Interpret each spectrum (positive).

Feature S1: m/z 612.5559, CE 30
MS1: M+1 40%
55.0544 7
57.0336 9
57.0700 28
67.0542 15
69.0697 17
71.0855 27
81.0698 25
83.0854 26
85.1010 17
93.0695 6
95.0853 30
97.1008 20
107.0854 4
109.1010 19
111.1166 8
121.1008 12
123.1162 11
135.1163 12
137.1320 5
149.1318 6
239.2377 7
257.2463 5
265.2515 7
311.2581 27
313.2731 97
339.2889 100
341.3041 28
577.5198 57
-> DG 16:0_18:1, C37H70O5, [M+NH4]+; diacylglycerol by its class-specific fragments. Chain lengths come from the fragments; sn-positions and double-bond positions are open. Retention time: 21.6 min.
Peak assignments: 55.0544 C4H7+; 57.0336 C3H5O+; 57.0700 C4H9+; 67.0542 C5H7+; 69.0697 C5H9+; 71.0855 C5H11+; 81.0698 C6H9+; 83.0854 C6H11+; 85.1010 C6H13+; 93.0695 C7H9+; 95.0853 C7H11+; 97.1008 C7H13+; 107.0854 C8H11+; 109.1010 C8H13+; 111.1166 C8H15+; 121.1008 C9H13+; 123.1162 C9H15+; 135.1163 C10H15+; 137.1320 C10H17+; 149.1318 C11H17+; 257.2463 C16H33O2+; 265.2515 C18H33O+; 311.2581 C19H35O3+; 313.2731 C19H37O3+; 339.2889 C21H39O3+; 341.3041 C21H41O3+

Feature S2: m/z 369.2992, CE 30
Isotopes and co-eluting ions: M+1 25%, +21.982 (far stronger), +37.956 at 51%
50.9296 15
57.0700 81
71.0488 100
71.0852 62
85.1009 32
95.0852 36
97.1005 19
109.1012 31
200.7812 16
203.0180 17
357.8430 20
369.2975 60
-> Ion formula C22H41O4+; adduct and structure open. Possibly formed in the source. Confidence 0.99. Retention time: 21.6 min.
Peak assignments: 57.0700 C4H9+; 71.0488 C4H7O+; 71.0852 C5H11+; 85.1009 C6H13+; 95.0852 C7H11+; 97.1005 C7H13+; 109.1012 C8H13+; 369.2975 C22H41O4+ (precursor)

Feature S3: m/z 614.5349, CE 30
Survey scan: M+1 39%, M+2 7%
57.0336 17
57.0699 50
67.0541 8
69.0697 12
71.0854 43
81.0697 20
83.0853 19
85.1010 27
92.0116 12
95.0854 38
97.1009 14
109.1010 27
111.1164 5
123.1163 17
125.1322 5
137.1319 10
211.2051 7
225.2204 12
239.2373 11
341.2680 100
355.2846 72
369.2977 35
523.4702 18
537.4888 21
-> Best ion formula, uncertain: C36H72NO6+. Retention time: 21.7 min.
Peak assignments: 57.0336 C3H5O+; 57.0699 C4H9+; 67.0541 C5H7+; 69.0697 C5H9+; 71.0854 C5H11+; 81.0697 C6H9+; 83.0853 C6H11+; 85.1010 C6H13+; 95.0854 C7H11+; 97.1009 C7H13+; 109.1010 C8H13+; 111.1164 C8H15+; 123.1163 C9H15+; 125.1322 C9H17+; 137.1319 C10H17+; 211.2051 C14H27O+; 225.2204 C15H29O+; 341.2680 C20H37O4+; 369.2977 C22H41O4+; 523.4702 C33H63O4+ loss of C3H9NO2

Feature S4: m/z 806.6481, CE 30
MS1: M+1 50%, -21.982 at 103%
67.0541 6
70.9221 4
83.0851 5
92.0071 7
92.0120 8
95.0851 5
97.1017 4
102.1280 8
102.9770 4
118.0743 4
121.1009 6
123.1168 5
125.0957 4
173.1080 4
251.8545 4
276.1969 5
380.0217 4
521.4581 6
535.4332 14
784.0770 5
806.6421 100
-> [M+Na]+ of HexCer 40:1;O2, C46H89NO8. Another ion of the same compound would help confirm this. Confidence 0.91. Retention time: 21.7 min.
Peak assignments: 67.0541 C5H7+; 83.0851 C6H11+; 95.0851 C7H11+; 97.1017 C7H13+; 102.1280 C6H16N+; 121.1009 C9H13+; 123.1168 C9H15+; 125.0957 C8H13O+; 806.6421 C46H89NNaO8+ (precursor)

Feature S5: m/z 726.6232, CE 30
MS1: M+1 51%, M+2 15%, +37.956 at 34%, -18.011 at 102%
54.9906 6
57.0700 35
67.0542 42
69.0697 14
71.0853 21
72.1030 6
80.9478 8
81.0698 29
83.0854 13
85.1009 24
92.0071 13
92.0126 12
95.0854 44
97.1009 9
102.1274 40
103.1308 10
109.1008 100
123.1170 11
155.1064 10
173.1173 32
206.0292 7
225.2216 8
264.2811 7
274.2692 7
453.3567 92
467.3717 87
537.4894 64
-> Ion formula C43H84NO7+; adduct and structure open. Likely class: Glycerolipids. Confidence 0.98. Retention time: 21.6 min.
Peak assignments: 57.0700 C4H9+; 67.0542 C5H7+; 69.0697 C5H9+; 71.0853 C5H11+; 81.0698 C6H9+; 83.0854 C6H11+; 85.1009 C6H13+; 95.0854 C7H11+; 97.1009 C7H13+; 109.1008 C8H13+; 123.1170 C9H15+; 155.1064 C9H15O2+; 173.1173 C9H17O3+; 206.0292 C6H8NO7+; 225.2216 C15H29O+; 453.3567 C27H49O5+; 467.3717 C28H51O5+

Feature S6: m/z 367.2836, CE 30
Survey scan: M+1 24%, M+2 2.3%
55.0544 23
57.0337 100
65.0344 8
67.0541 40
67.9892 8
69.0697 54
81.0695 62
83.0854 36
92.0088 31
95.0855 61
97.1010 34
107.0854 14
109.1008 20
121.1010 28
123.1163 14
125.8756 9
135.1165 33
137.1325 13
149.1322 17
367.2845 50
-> Ion formula C22H39O4+; adduct and structure open. Confidence 1.00. Retention time: 21.7 min.
Peak assignments: 55.0544 C4H7+; 57.0337 C3H5O+; 67.0541 C5H7+; 69.0697 C5H9+; 81.0695 C6H9+; 83.0854 C6H11+; 95.0855 C7H11+; 97.1010 C7H13+; 107.0854 C8H11+; 109.1008 C8H13+; 121.1010 C9H13+; 123.1163 C9H15+; 135.1165 C10H15+; 137.1325 C10H17+; 149.1322 C11H17+; 367.2845 C22H39O4+ (precursor)

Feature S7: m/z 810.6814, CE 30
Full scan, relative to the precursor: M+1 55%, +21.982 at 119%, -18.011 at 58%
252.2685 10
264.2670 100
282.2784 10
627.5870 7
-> HexCer 18:1;O2/24:1, C48H91NO8, [M+H]+; hexosylceramide by its class-specific fragments. Retention time: 21.7 min.
Peak assignments: 252.2685 C17H34N+; 264.2670 C18H34N+; 282.2784 C18H36NO+

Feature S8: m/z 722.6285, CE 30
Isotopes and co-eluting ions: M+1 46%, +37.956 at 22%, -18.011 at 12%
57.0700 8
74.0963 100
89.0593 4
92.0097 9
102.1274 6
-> Best ion formula, uncertain: C44H84NO6+. Another ion of the same compound would help confirm this. Confidence 0.72. Retention time: 21.6 min.
Peak assignments: 57.0700 C4H9+; 74.0963 C4H12N+; 102.1274 C6H16N+

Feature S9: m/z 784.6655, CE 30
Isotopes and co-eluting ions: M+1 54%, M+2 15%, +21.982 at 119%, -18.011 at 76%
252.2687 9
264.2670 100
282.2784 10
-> Lipid: HexCer 18:1;O2/22:0 (C46H89NO8, [M+H]+). Double-bond positions are not determined. Retention time: 21.7 min.
Peak assignments: 252.2687 C17H34N+; 264.2670 C18H34N+; 282.2784 C18H36NO+

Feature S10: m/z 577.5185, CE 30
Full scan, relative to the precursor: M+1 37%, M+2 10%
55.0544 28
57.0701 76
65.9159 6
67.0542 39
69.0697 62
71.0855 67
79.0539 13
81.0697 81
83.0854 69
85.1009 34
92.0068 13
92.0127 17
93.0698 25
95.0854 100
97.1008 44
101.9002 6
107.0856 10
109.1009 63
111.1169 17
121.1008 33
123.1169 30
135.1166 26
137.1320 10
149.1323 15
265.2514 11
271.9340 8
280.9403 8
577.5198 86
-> Ion formula C37H69O4+; adduct and structure open. Likely class: Glycerolipids. Confidence 1.00. Retention time: 21.6 min.
Peak assignments: 55.0544 C4H7+; 57.0701 C4H9+; 67.0542 C5H7+; 69.0697 C5H9+; 71.0855 C5H11+; 79.0539 C6H7+; 81.0697 C6H9+; 83.0854 C6H11+; 85.1009 C6H13+; 93.0698 C7H9+; 95.0854 C7H11+; 97.1008 C7H13+; 107.0856 C8H11+; 109.1009 C8H13+; 111.1169 C8H15+; 121.1008 C9H13+; 123.1169 C9H15+; 135.1166 C10H15+; 137.1320 C10H17+; 149.1323 C11H17+; 265.2514 C18H33O+; 577.5198 C37H69O4+ (precursor)

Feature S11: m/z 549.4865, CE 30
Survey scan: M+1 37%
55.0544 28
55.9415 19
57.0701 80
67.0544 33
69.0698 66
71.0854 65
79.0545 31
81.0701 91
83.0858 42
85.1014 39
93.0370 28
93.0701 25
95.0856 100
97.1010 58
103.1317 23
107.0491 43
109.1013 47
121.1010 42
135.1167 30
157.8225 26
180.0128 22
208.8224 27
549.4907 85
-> Unassigned. Retention time: 21.7 min.

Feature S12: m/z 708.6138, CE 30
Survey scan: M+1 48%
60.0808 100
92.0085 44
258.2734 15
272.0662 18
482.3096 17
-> Unassigned. Retention time: 21.7 min.

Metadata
Sample origin: Mus musculus
Mass spectrometer: Thermo Q Exactive Orbitrap
Sample metadata: dose: 100 uM; treatment: even-chain fatty acid mix (FA 16:0, FA 16:1(9Z)); time: 96 h; genotype: wild type; strain: 3T3-L1; material: differentiated adipocytes (cultured cells)
Project: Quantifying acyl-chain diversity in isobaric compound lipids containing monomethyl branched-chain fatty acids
